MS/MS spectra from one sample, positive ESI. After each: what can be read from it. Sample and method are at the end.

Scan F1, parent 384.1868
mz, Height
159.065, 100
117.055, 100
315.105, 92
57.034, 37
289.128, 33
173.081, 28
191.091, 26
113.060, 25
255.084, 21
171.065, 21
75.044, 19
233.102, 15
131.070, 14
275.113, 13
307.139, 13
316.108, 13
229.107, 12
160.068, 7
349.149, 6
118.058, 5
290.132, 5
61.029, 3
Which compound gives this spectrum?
C15H30NO10+; most likely C15H26O10 as [M+NH4]+. No structure assigned. Likely class: Glycerolipids. (p = 0.99). Retention 3.5 min.
Fragment ions: 349.149 C15H25O9+ loss of H2O + NH3; 307.139 C13H23O8+ loss of C2H7NO2; 289.128 C13H21O7+ loss of C2H9NO3; 275.113 C12H19O7+; 233.102 C10H17O6+; 191.091 C8H15O5+; 173.081 C8H13O4+; 171.065 C8H11O4+; 159.065 C7H11O4+; 131.070 C6H11O3+; 117.055 C5H9O3+; 113.060 C6H9O2+; 75.044 C3H7O2+; 57.034 C3H5O+
Structure candidates for C15H26O10 [M+NH4]+, most likely first: CC(=O)OCC(COCC(COCC(O)CO)OC(C)=O)OC(C)=O (in silico) 0.07; CC(=O)OCC(O)COCC(COCC(O)COC(C)=O)OC(C)=O 0.05; none of these 0.88

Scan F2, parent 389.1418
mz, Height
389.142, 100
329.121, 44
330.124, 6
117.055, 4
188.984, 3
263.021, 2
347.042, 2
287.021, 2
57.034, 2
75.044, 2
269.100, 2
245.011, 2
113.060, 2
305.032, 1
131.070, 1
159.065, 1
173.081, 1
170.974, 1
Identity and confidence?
C15H26NaO10+; most likely C15H26O10 as [M+Na]+. No structure assigned. Likely class: Glycerolipids. (p = 0.96). Retention 3.5 min.
Fragment ions: 389.142 C15H26NaO10+ (precursor); 329.121 C13H22NaO8+ loss of C2H4O2; 117.055 C5H9O3+; 57.034 C3H5O+
Structure candidates for C15H26O10 [M+Na]+, most likely first: CC(=O)OCC(O)COCC(COCC(O)COC(C)=O)OC(C)=O 0.19; CC(=O)OCC(COCC(COCC(O)CO)OC(C)=O)OC(C)=O (in silico) 0.13; CC(=O)OCC(CO)OCC(CO)OCC(COC(C)=O)OC(C)=O 0.06; none of these 0.62

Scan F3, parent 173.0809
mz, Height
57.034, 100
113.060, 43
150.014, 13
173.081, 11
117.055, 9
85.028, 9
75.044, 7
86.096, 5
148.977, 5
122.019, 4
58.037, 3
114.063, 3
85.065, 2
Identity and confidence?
The ion is C8H13O4+. (p = 1.00) Possibly an in-source product of F1. Retention 3.5 min.
Fragment ions: 173.081 C8H13O4+ (precursor); 117.055 C5H9O3+ loss of C3H4O; 113.060 C6H9O2+ loss of C2H4O2; 85.028 C4H5O2+ loss of C4H8O2; 75.044 C3H7O2+ loss of C5H6O2; 57.034 C3H5O+

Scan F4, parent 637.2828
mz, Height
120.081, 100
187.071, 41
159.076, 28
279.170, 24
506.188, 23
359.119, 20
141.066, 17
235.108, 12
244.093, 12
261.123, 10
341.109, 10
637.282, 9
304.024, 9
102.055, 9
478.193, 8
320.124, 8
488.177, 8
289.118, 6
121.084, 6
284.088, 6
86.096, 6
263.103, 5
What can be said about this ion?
C28H41N6O11+; most likely C28H40N6O11 as [M+H]+. No structure assigned. (p = 0.96). Retention 3.5 min.
Fragment ions: 637.282 C28H41N6O11+ (precursor); 506.188 C22H28N5O9+; 488.177 C22H26N5O8+; 478.193 C21H28N5O8+; 359.119 C13H19N4O8+; 320.124 C15H18N3O5+; 289.118 C15H17N2O4+; 284.088 C11H14N3O6+; 279.170 C15H23N2O3+; 263.103 C13H15N2O4+; 261.123 C14H17N2O3+; 244.093 C9H14N3O5+; 235.108 C12H15N2O3+; 187.071 C7H11N2O4+; 159.076 C6H11N2O3+; 141.066 C6H9N2O2+; 120.081 C8H10N+; 102.055 C4H8NO2+; 86.096 C5H12N+

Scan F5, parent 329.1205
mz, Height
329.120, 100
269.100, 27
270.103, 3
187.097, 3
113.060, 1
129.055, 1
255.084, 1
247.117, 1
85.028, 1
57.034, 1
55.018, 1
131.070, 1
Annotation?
C13H22NaO8+; most likely C13H22O8 as [M+Na]+. No structure assigned. (p = 0.99). Retention 3.5 min.
Fragment ions: 329.120 C13H22NaO8+ (precursor); 269.100 C11H18NaO6+ loss of C2H4O2; 187.097 C9H15O4+; 129.055 C6H9O3+; 113.060 C6H9O2+

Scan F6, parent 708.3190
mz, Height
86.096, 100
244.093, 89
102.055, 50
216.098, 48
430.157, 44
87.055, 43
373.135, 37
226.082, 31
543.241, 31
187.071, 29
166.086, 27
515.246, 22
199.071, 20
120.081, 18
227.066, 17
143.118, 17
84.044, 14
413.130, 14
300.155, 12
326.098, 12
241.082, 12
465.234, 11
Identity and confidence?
C31H46N7O12+; most likely C31H45N7O12 as [M+H]+. No structure assigned. Likely class: Polypeptides. (p = 0.98). Retention 3.5 min.
Fragment ions: 543.241 C22H35N6O10+; 515.246 C21H35N6O9+; 430.157 C16H24N5O9+; 413.130 C16H21N4O9+; 326.098 C13H16N3O7+; 300.155 C13H22N3O5+; 244.093 C9H14N3O5+; 241.082 C10H13N2O5+; 227.066 C9H11N2O5+; 226.082 C9H12N3O4+; 216.098 C8H14N3O4+; 199.071 C8H11N2O4+; 187.071 C7H11N2O4+; 166.086 C9H12NO2+; 143.118 C7H15N2O+; 120.081 C8H10N+; 102.055 C4H8NO2+; 87.055 C3H7N2O+; 86.096 C5H12N+; 84.044 C4H6NO+

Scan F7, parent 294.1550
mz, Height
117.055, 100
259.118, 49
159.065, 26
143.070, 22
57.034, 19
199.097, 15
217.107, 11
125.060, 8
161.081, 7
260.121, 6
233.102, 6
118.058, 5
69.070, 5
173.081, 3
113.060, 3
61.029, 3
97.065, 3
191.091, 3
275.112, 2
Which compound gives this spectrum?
C12H24NO7+; most likely C12H20O7 as [M+NH4]+. No structure assigned. (p = 0.99). Retention 3.6 min.
Fragment ions: 259.118 C12H19O6+ loss of H2O + NH3; 233.102 C10H17O6+ loss of C2H7NO; 217.107 C10H17O5+ loss of C2H7NO2; 199.097 C10H15O4+ loss of C2H9NO3; 161.081 C7H13O4+; 159.065 C7H11O4+; 143.070 C7H11O3+; 125.060 C7H9O2+; 117.055 C5H9O3+; 69.070 C5H9+; 57.034 C3H5O+
Structure candidates for C12H20O7 [M+NH4]+, most likely first: CC(=O)OCC(O)COC(=O)CCCCCC(=O)O (in silico) 0.10; CC(=O)OCC(CO)OC(=O)CCCCCC(=O)O (in silico) 0.08; none of these 0.82

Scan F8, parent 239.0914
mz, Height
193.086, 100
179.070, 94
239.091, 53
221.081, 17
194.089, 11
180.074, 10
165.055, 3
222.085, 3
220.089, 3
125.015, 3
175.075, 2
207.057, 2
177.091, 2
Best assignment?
C12H15O5+; most likely C12H14O5 as [M+H]+. No structure assigned. (p = 0.98). Retention 3.6 min.
Fragment ions: 239.091 C12H15O5+ (precursor); 221.081 C12H13O4+ loss of H2O; 193.086 C11H13O3+ loss of CH2O2; 179.070 C10H11O3+ loss of C2H4O2
Structure candidates for C12H14O5 [M+H]+, most likely first: 3-carboxy-4-methyl-5-propylene-2-furanpropanoic acid, CC=Cc1oc(CCC(=O)O)c(C(=O)O)c1C 0.35; 3,4-dimethyl-5-carboxyethyl-2-furanacrylic acid, Cc1c(C=CC(=O)O)oc(CCC(=O)O)c1C 0.14; CC1=CC(=O)C(CC(=O)O)(CC(=O)O)C(C)=C1 0.04; CC1=CC=C(C)C(CC(=O)O)(CC(=O)O)C1=O 0.03; none of these 0.44

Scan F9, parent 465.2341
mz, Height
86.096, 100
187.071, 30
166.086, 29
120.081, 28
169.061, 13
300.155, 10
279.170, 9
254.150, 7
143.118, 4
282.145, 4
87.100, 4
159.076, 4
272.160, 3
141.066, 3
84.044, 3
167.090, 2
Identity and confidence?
C22H33N4O7+; most likely C22H32N4O7 as [M+H]+. No structure assigned. Likely class: Polypeptides. (p = 0.96). Retention 3.6 min.
Fragment ions: 300.155 C13H22N3O5+; 282.145 C13H20N3O4+; 279.170 C15H23N2O3+; 254.150 C12H20N3O3+; 187.071 C7H11N2O4+; 169.061 C7H9N2O3+; 166.086 C9H12NO2+; 143.118 C7H15N2O+; 120.081 C8H10N+; 86.096 C5H12N+

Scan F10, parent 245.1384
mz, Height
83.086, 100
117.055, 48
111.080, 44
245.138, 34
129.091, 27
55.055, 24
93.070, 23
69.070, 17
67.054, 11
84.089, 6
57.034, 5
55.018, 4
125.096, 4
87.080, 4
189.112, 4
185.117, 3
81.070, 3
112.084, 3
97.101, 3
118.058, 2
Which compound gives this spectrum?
The ion is C12H21O5+. (p = 0.99). Retention 3.6 min.
Fragment ions: 245.138 C12H21O5+ (precursor); 129.091 C7H13O2+; 117.055 C5H9O3+; 111.080 C7H11O+; 93.070 C7H9+; 83.086 C6H11+; 69.070 C5H9+; 67.054 C5H7+; 57.034 C3H5O+; 55.055 C4H7+; 55.018 C3H3O+

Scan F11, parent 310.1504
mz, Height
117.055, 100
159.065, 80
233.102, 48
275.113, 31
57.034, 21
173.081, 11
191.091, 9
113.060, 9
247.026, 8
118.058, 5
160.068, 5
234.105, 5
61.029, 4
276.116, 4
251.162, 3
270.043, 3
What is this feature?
C12H24NO8+; most likely C12H20O8 as [M+NH4]+. No structure assigned. Likely class: Glycerolipids. (p = 0.98). Retention 3.6 min.
Fragment ions: 275.113 C12H19O7+ loss of H2O + NH3; 233.102 C10H17O6+ loss of C2H7NO2; 191.091 C8H15O5+; 173.081 C8H13O4+; 159.065 C7H11O4+; 117.055 C5H9O3+; 113.060 C6H9O2+; 57.034 C3H5O+
Structure candidates for C12H20O8 [M+NH4]+, most likely first: [3-(2,3-diacetyloxypropoxy)-2-hydroxypropyl] acetate, CC(=O)OCC(O)COCC(COC(C)=O)OC(C)=O 0.23; CC(=O)OCC(COCC(CO)OC(C)=O)OC(C)=O 0.21; none of these 0.56

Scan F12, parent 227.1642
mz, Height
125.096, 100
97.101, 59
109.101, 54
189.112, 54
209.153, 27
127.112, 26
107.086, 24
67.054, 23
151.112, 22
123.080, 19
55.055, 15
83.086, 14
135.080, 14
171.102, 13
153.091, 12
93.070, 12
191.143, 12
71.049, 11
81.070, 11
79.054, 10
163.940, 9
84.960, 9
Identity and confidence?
The ion is C13H23O3+. (p = 1.00). Retention 3.7 min.
Fragment ions: 209.153 C13H21O2+ loss of H2O; 191.143 C13H19O+ loss of 2 H2O; 171.102 C9H15O3+ loss of C4H8; 153.091 C9H13O2+ loss of C4H10O; 151.112 C10H15O+ loss of C3H8O2; 127.112 C8H15O+; 125.096 C8H13O+; 123.080 C8H11O+; 109.101 C8H13+; 107.086 C8H11+; 97.101 C7H13+; 93.070 C7H9+; 83.086 C6H11+; 81.070 C6H9+; 79.054 C6H7+; 71.049 C4H7O+; 67.054 C5H7+; 55.055 C4H7+

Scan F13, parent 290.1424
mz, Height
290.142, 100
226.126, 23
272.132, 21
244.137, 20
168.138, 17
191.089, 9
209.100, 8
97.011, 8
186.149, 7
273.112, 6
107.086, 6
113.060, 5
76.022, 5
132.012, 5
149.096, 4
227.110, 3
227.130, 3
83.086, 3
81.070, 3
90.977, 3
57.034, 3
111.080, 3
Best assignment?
C13H24NO4S+; most likely C13H23NO4S as [M+H]+. No structure assigned. Likely class: Carboxylic acids and derivatives. (p = 0.92). Retention 3.7 min.
Fragment ions: 290.142 C13H24NO4S+ (precursor); 272.132 C13H22NO3S+ loss of H2O; 244.137 C12H22NO2S+ loss of CH2O2; 227.110 C12H19O2S+ loss of CH5NO2; 226.126 C12H20NOS+ loss of CH2O2 + H2O; 209.100 C12H17OS+ loss of CH7NO3; 191.089 C12H15S+ loss of CH9NO4; 186.149 C10H20NO2+; 168.138 C10H18NO+; 149.096 C10H13O+; 132.012 C4H6NO2S+; 113.060 C6H9O2+; 111.080 C7H11O+; 107.086 C8H11+; 97.011 C5H5S+; 83.086 C6H11+; 81.070 C6H9+; 76.022 C2H6NS+; 57.034 C3H5O+
Structure candidates for C13H23NO4S [M+H]+, most likely first: O=C(O)CCCCCCCCC1NC(C(=O)O)CS1 (in silico) 0.18; none of these 0.82

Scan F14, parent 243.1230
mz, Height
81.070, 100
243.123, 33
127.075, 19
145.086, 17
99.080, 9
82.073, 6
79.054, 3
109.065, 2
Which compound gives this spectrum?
The ion is C12H19O5+. (p = 0.97). Retention 3.7 min.
Fragment ions: 243.123 C12H19O5+ (precursor); 145.086 C7H13O3+ loss of C5H6O2; 127.075 C7H11O2+; 99.080 C6H11O+; 81.070 C6H9+

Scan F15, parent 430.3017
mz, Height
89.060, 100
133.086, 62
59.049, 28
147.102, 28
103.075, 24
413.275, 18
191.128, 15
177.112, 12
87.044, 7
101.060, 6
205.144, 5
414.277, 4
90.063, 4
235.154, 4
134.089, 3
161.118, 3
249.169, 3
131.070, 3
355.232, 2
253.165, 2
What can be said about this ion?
C19H44NO9+; most likely C19H40O9 as [M+NH4]+. No structure assigned. Likely class: Organooxygen compounds. (p = 0.97). Retention 3.7 min.
Fragment ions: 413.275 C19H41O9+ loss of NH3; 205.144 C10H21O4+; 191.128 C9H19O4+; 177.112 C8H17O4+; 147.102 C7H15O3+; 133.086 C6H13O3+; 103.075 C5H11O2+; 101.060 C5H9O2+; 89.060 C4H9O2+; 87.044 C4H7O2+; 59.049 C3H7O+

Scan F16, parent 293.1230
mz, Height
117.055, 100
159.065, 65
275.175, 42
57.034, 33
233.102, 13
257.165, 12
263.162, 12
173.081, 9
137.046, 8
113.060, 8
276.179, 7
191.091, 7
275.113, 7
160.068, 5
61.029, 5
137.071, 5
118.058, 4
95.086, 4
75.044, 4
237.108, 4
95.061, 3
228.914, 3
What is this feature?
C12H21O8+; most likely C12H20O8 as [M+H]+. No structure assigned. Likely class: Glycerolipids. (p = 0.96). Retention 3.7 min.
Fragment ions: 275.113 C12H19O7+ loss of H2O; 233.102 C10H17O6+ loss of C2H4O2; 191.091 C8H15O5+; 173.081 C8H13O4+; 159.065 C7H11O4+; 117.055 C5H9O3+; 113.060 C6H9O2+; 95.086 C7H11+; 61.029 C2H5O2+; 57.034 C3H5O+
Structure candidates for C12H20O8 [M+H]+, most likely first: [3-(2,3-diacetyloxypropoxy)-2-hydroxypropyl] acetate, CC(=O)OCC(O)COCC(COC(C)=O)OC(C)=O 0.18; CC(=O)OCC(COCC(CO)OC(C)=O)OC(C)=O 0.15; [2-(2,3-diacetyloxypropoxy)-3-hydroxypropyl] acetate, CC(=O)OCC(CO)OCC(COC(C)=O)OC(C)=O 0.10; none of these 0.57

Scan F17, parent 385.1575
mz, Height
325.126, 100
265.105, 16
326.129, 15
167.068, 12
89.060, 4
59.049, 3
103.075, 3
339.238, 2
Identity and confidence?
No confident match or formula. Retention 3.8 min.

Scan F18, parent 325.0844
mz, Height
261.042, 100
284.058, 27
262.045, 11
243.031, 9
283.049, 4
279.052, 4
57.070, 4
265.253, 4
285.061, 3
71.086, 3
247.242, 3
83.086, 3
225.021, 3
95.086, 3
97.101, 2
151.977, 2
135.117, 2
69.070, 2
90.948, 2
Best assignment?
No confident match or formula. Retention 3.8 min.

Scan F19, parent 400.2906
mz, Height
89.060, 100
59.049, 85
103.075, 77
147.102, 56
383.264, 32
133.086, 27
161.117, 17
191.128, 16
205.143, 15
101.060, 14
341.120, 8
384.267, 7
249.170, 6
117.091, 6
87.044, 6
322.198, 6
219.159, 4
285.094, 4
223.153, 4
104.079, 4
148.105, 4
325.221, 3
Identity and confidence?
C18H42NO8+; most likely C18H38O8 as [M+NH4]+. No structure assigned. Likely class: Organooxygen compounds. (p = 0.98). Retention 3.9 min.
Fragment ions: 383.264 C18H39O8+ loss of NH3; 219.159 C11H23O4+; 205.143 C10H21O4+; 191.128 C9H19O4+; 161.117 C8H17O3+; 147.102 C7H15O3+; 133.086 C6H13O3+; 117.091 C6H13O2+; 103.075 C5H11O2+; 101.060 C5H9O2+; 89.060 C4H9O2+; 87.044 C4H7O2+; 59.049 C3H7O+

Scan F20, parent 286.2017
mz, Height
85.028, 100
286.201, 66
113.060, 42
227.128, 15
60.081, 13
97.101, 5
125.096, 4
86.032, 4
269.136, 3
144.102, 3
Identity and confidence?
acylcarnitine; CAR 8:1; C15H27NO4; [M+H]+. Retention 3.9 min.
Fragment ions: 286.201 C15H28NO4+ (precursor); 227.128 C12H19O4+ loss of C3H9N; 125.096 C8H13O+; 113.060 C6H9O2+; 97.101 C7H13+; 85.028 C4H5O2+; 60.081 C3H10N+

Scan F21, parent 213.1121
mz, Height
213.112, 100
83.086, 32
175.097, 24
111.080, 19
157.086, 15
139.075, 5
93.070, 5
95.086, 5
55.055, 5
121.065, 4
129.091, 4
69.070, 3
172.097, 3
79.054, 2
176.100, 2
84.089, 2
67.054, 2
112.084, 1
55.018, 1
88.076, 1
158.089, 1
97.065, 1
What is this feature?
The ion is C11H17O4+. (p = 0.99). Retention 3.9 min.
Fragment ions: 213.112 C11H17O4+ (precursor); 175.097 C8H15O4+ loss of C3H2; 157.086 C8H13O3+ loss of C3H4O; 139.075 C8H11O2+ loss of C3H6O2; 129.091 C7H13O2+ loss of C4H4O2; 121.065 C8H9O+ loss of C3H8O3; 111.080 C7H11O+; 95.086 C7H11+; 93.070 C7H9+; 83.086 C6H11+; 79.054 C6H7+; 69.070 C5H9+; 67.054 C5H7+; 55.055 C4H7+; 55.018 C3H3O+
Structure candidates, most likely first: 8-oxo-8-prop-2-ynoxyoctanoic acid, C#CCOC(=O)CCCCCCC(=O)O as [M+H]+ 0.26; 8-(oxiran-2-ylmethoxy)-8-oxooctanoic acid, O=C(O)CCCCCCC(=O)OCC1CO1 as [M+H-H2O]+ 0.12; none of these 0.62

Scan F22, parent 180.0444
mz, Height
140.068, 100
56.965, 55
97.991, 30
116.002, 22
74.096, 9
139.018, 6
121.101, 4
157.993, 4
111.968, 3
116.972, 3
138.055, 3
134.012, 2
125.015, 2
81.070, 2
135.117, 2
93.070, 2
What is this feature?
Unassigned. Retention 4.0 min.

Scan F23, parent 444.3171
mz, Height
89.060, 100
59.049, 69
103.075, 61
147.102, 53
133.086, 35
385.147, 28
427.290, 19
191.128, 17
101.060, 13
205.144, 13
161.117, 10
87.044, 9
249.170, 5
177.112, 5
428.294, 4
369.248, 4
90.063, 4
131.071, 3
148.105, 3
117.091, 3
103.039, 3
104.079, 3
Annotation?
C20H46NO9+; most likely C20H42O9 as [M+NH4]+. No structure assigned. Likely class: Organooxygen compounds. (p = 0.90). Retention 4.0 min.
Fragment ions: 427.290 C20H43O9+ loss of NH3; 369.248 C17H37O8+ loss of C3H9NO; 205.144 C10H21O4+; 191.128 C9H19O4+; 177.112 C8H17O4+; 161.117 C8H17O3+; 147.102 C7H15O3+; 133.086 C6H13O3+; 103.075 C5H11O2+; 101.060 C5H9O2+; 89.060 C4H9O2+; 87.044 C4H7O2+; 59.049 C3H7O+

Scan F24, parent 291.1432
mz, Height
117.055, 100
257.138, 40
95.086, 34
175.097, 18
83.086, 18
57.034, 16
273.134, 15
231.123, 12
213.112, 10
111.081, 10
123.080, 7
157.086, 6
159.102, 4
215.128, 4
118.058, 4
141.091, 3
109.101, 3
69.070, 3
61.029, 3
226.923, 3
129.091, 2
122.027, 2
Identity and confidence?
Best ion formula, uncertain: C13H23O7+. (p = 0.80). Retention 4.0 min.
Fragment ions: 273.134 C13H21O6+ loss of H2O; 231.123 C11H19O5+ loss of C2H4O2; 215.128 C11H19O4+ loss of C2H4O3; 213.112 C11H17O4+ loss of C2H6O3; 175.097 C8H15O4+; 159.102 C8H15O3+; 157.086 C8H13O3+; 123.080 C8H11O+; 117.055 C5H9O3+; 111.081 C7H11O+; 95.086 C7H11+; 83.086 C6H11+; 57.034 C3H5O+

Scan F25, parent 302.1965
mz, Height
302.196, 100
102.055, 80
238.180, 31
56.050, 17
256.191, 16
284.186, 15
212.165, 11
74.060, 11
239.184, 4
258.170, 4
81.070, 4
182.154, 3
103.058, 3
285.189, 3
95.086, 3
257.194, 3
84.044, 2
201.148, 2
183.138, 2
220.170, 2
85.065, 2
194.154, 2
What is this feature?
The ion is C15H28NO5+. (p = 1.00). Retention 4.0 min.
Fragment ions: 302.196 C15H28NO5+ (precursor); 284.186 C15H26NO4+ loss of H2O; 258.170 C13H24NO4+ loss of C2H4O; 256.191 C14H26NO3+ loss of CH2O2; 238.180 C14H24NO2+ loss of CH2O2 + H2O; 212.165 C12H22NO2+ loss of C3H6O3; 102.055 C4H8NO2+; 81.070 C6H9+; 74.060 C3H8NO+; 56.050 C3H6N+

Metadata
Organism: Baboon
Mass spectrometer: Q Exactive
Preparation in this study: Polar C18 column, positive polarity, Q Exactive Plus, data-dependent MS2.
Study design: Untargeted LC-MS/MS profiling of baboon blood samples run in positive mode with a pooled QC.
Material: blood
Method: Polar C18, positive polarity, Q Exactive Plus, ddMS2
Dataset: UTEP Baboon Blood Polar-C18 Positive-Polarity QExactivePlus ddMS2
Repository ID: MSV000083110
